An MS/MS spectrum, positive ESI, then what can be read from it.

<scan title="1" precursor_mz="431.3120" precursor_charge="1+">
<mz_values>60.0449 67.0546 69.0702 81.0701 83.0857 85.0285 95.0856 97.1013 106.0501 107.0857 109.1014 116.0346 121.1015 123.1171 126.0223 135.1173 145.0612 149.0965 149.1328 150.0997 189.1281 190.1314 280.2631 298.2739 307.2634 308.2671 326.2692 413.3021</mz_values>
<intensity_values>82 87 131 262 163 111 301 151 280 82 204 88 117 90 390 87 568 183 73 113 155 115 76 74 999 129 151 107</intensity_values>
<label>"C2H6NO+" "C5H7+" "C5H9+" "C6H9+" "C6H11+" "C4H5O2+" "C7H11+" "C7H13+" "C3H8NO3+" "C8H11+" "C8H13+" "C4H6NO3+" "C9H13+" "C9H15+" "" "C10H15+" "C5H9N2O3+" "C10H13O+" "C11H17+" "" "C13H17O+" "" "" "C18H36NO2+ loss of C4H7NO4" "C20H35O2+ loss of C2H8N2O4" "" "C19H36NO3+ loss of C3H7NO3" "C22H41N2O5+ loss of H2O"</label>
</scan>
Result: Likely formula C22H42N2O6 ([M+H]+, ion C22H43N2O6+). Likely class: Carboxylic acids and derivatives. (p = 0.99). Eluted at 312 s.
Candidates for C22H42N2O6 [M+H]+, with the chance of each: N-3-hydroxy-13-methyl-hexadecanoyl glycyl-serine, CC(C)CCCCCCCCCCCC(O)CC(=O)NCC(=O)NC(CO)C(=O)O (0.21); CCCCCCCCCCCCCCC(O)CC(=O)NCC(=O)NC(CO)C(=O)O (in silico) (0.03); none of these (0.76)

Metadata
Organism: Mus musculus
Mass spectrometer: Q-Exactive
Material: feces
Genotype: Apoe knockout
Study: ApoEKO IHC mousegut
Accession: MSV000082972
